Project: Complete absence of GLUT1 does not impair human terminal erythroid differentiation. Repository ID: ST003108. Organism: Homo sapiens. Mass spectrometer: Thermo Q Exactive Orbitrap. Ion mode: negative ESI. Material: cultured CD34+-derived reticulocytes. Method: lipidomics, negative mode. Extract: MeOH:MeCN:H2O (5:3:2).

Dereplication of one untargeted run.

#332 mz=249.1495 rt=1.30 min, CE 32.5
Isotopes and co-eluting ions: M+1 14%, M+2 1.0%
strong (>30%): 249.1495 [C15H21O3- (precursor)] 205.1590 [C14H21O-]
weak (<5%): 159.8953 92.1002
Annotation: The ion is C15H21O3-.
Candidates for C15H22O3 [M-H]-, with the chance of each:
- 3,5-Di-Tert-Butyl-4-Hydroxybenzoic Acid, CC(C)(C)c1cc(C(=O)O)cc(C(C)(C)C)c1O, p=0.07
- 3,5-ditert-butyl-2-hydroxybenzoic acid, CC(C)(C)c1cc(C(=O)O)c(O)c(C(C)(C)C)c1, p=0.03
- other, p=0.90

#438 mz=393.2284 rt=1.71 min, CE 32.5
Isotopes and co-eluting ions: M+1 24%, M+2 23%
strong (>30%): 393.2283 [C22H33O6- (precursor)] 257.1545 [C17H21O2-]
medium (5-30%): 92.0997
weak (<5%): 305.9751 231.1756 219.1127 75.0809
Annotation: Ion C22H33O6-, likely [M-H]- of C22H34O6; structure open. Likely class: Cinnamic acids and derivatives.
Candidates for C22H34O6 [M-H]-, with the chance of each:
- CC(C)(C)c1cc(C=CC(=O)OCC(CO)(CO)CO)cc(C(C)(C)C)c1O (in silico), p=0.22
- other, p=0.78

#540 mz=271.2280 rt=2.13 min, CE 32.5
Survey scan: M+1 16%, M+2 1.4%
strong (>30%): 271.2277 [C16H31O3- (precursor)] 225.2219 [C15H29O-]
medium (5-30%): 92.0997 59.0123
weak (<5%): 158.8912
Annotation: The ion is C16H31O3-. Likely class: Fatty Acyls.

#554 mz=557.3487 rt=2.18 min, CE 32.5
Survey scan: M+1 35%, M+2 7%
strong (>30%): 502.4734 263.1699 249.1855 [C16H25O2-] 237.1134 [C13H17O4-]
Annotation: The ion is C33H49O7-.

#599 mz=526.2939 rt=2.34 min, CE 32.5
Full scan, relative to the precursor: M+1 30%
strong (>30%): 329.2469 [C22H33O2-]
medium (5-30%): 469.4709 284.1575 196.0363 [C5H11NO5P-] 59.0122
Annotation: Fragments are those of a lysophosphatidylethanolamine. Mass fits LPE 22:5, C27H46NO7P, as [M-H]-. The chain is known only by its carbons and double bonds.

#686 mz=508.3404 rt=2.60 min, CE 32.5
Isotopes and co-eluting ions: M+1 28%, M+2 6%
strong (>30%): 283.2643 [C18H35O2-]
medium (5-30%): 224.0691 [C7H15NO5P-] 78.9575
weak (<5%): 508.3393 [C25H51NO7P- (precursor)]
Annotation: The ion is C25H51NO7P-. Likely class: Glycerophospholipids.

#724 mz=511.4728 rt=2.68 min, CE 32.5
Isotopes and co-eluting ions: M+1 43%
strong (>30%): 255.2328 [C16H31O2-]
Annotation: The ion is C32H63O4-.

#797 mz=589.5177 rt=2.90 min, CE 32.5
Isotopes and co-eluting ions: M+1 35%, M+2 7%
strong (>30%): 283.2642 [C18H35O2-]
medium (5-30%): 589.5179 [C36H70NaO4- (precursor)]
weak (<5%): 92.0994
Annotation: The ion is C36H70NaO4-. Another ion of the same compound would help confirm this.

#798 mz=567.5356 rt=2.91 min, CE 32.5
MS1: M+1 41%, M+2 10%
strong (>30%): 283.2643 [C18H35O2-]
weak (<5%): 556.9805 92.0989
Annotation: The ion is C36H71O4-.

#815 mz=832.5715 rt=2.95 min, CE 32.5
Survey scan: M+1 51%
strong (>30%): 295.2277 [C18H31O3-] 255.2326 [C16H31O2-]
medium (5-30%): 758.5333 [C41H77NO9P-] 715.7451 650.1725 381.9014 277.2184 195.1383 [C12H19O2-] 59.0122
Annotation: Level 3: C42H80NO9P | [M+CH3COO]- | PC 34:2;O or isomer. Class: phosphatidylcholine.

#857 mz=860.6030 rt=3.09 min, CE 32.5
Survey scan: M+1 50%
strong (>30%): 295.2280 [C18H31O3-] 283.2637 [C18H35O2-]
medium (5-30%): 786.5609 [C43H81NO9P-] 652.8384 378.9740 353.8340 277.2173 [C18H29O2-] 195.1384 [C12H19O2-] 137.0073 101.8558 92.1023 92.0971
Annotation: [M+CH3COO]- of PC 36:2;O, C44H84NO9P.

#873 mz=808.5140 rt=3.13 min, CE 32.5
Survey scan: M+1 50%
strong (>30%): 281.2484 [C18H33O2-] 152.9946 [C3H6O5P-]
medium (5-30%): 435.2509 417.2408 303.2329 [C20H31O2-] 78.9575
weak (<5%): 721.4814 439.2226 96.9682 92.1019
Annotation: Ion C44H75NO10P-, likely [M-H]- of C44H76NO10P; structure open. Likely class: Glycerophospholipids.

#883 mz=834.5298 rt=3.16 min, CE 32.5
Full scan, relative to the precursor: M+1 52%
strong (>30%): 307.2632 [C20H35O2-] 303.2329 [C20H31O2-] 152.9948 [C3H6O5P-] 92.1000 78.9577
medium (5-30%): 697.6669 519.7116 443.2569 388.7654 281.2491
Annotation: Ion C46H77NO10P-, likely [M-H]- of C46H78NO10P; structure open. Likely class: Glycerophospholipids.

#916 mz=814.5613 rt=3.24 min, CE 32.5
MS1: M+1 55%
strong (>30%): 279.2329 [C18H31O2-] 277.2176 253.2176
medium (5-30%): 740.5245 305.2486 [C20H33O2-] 255.2323 [C16H31O2-] 227.2015 [C14H27O2-] 152.9944 [C3H6O5P-] 78.9575 59.0123
weak (<5%): 693.4849 [C40H70O7P-] 419.8685 141.1135 86.0120 76.0111 72.0262 59.0098
Annotation: PC 16:1_18:2, C42H78NO8P, [M+CH3COO]-; phosphatidylcholine by its class-specific fragments.

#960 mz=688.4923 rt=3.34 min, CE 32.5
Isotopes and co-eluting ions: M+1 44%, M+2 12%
strong (>30%): 255.2331 [C16H31O2-] 253.2164 [C16H29O2-] 92.0985
medium (5-30%): 499.5069 [C32H67O3-] 387.1180 275.7226 260.0977 214.9207 170.9687 [C2H4O7P-] 51.9005
Annotation: [M-H]- of PE 32:1, C37H72NO8P.

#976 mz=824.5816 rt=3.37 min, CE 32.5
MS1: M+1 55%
strong (>30%): 303.2329 [C20H31O2-]
medium (5-30%): 464.3134 [C23H47NO6P-] 259.2426 [C19H31-] 224.0688 [C7H15NO5P-] 92.1001 78.9577 59.0123
weak (<5%): 770.3411 572.7908 524.5844 417.9504 61.9867
Annotation: Ion C46H83NO9P-, likely [M+CH3COO]- of C44H80NO7P; structure open. Likely class: Glycerophospholipids.

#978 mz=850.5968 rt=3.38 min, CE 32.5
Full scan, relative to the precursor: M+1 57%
strong (>30%): 303.2328 [C20H31O2-]
medium (5-30%): 776.5539 [C45H79NO7P-] 490.3293 [C25H49NO6P-] 329.2508 259.2434 92.1013 59.0123
weak (<5%): 792.2465 607.4250 472.3198 [C25H47NO5P-] 422.8899 415.4266 195.9130 129.9648 107.9233 85.9187 82.9464 78.9576
Annotation: The ion is C48H85NO9P-. Another ion of the same compound would help confirm this.

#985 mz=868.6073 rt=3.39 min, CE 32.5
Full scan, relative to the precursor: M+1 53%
strong (>30%): 331.2643 [C22H35O2-] 255.2328 [C16H31O2-]
medium (5-30%): 794.5703 [C45H81NO8P-] 305.2499 281.2490 224.0700 [C14H10NO2-] 168.0423 [C4H11NO4P-] 92.1006 78.9577
weak (<5%): 480.3095 [C23H47NO7P-] 351.4354 303.2345 287.2737 252.2368 213.7536 178.8087
Annotation: phosphatidylcholine; PC 16:0_22:4; C46H84NO8P; [M+CH3COO]-.

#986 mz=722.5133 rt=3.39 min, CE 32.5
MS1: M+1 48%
strong (>30%): 303.2329 [C20H31O2-]
medium (5-30%): 436.2834 [C21H43NO6P-] 418.2728 [C21H41NO5P-] 259.2434 239.2381 [C16H31O-] 140.0111 [C2H7NO4P-] 78.9576
weak (<5%): 205.1950 196.0367 [C5H11NO5P-] 92.1031 92.0974 59.0124
Annotation: Ion C41H73NO7P-, likely [M-H]- of C41H74NO7P; structure open. Likely class: Glycerophospholipids.

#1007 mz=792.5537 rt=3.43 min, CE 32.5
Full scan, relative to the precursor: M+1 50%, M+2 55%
strong (>30%): 331.2643 [C22H35O2-] 281.2489 255.2330 [C16H31O2-]
medium (5-30%): 785.2128 781.8065 376.4461 329.2487 [C22H33O2-] 303.2336 283.2646 256.9154 156.1673 140.0112 [C2H7NO4P-] 92.1026 78.9578 [O3P-] 59.0123
Annotation: Level 3: PE 18:1_22:4 | C45H80NO8P | [M-H]-.

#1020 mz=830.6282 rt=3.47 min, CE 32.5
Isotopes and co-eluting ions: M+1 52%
strong (>30%): 281.2485 [C18H33O2-]
medium (5-30%): 756.5891 [C43H83NO7P-] 492.3460 [C25H51NO6P-] 303.2339 92.1017 59.0124
weak (<5%): 168.0423 78.9578
Annotation: Ion C46H89NO9P-, likely [M+CH3COO]- of C44H86NO7P; structure open. Likely class: Glycerophospholipids.

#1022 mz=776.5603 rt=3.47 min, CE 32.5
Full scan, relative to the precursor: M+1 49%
strong (>30%): 331.2642 [C22H35O2-]
medium (5-30%): 462.2995 331.3037 329.2482 [C22H33O2-] 196.0369 [C5H11NO5P-] 140.0101 78.9577
weak (<5%): 776.5523 [C45H79NO7P- (precursor)] 444.2934 287.2743 265.2537 236.8540 194.9731 93.0454 59.0124
Annotation: Ion C45H79NO7P-, likely [M-H]- of C45H80NO7P; structure open. Likely class: Glycerophospholipids.

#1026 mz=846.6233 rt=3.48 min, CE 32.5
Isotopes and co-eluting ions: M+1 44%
strong (>30%): 283.2640 [C18H35O2-] 281.2484 [C18H33O2-]
medium (5-30%): 772.5876 61.9868 59.0123
weak (<5%): 546.9009 527.9111 305.2477 [C20H33O2-] 260.8927 80.9009 78.9576
Annotation: [M+CH3COO]- of PC 18:0_18:1, C44H86NO8P (rule-based lipid annotation).
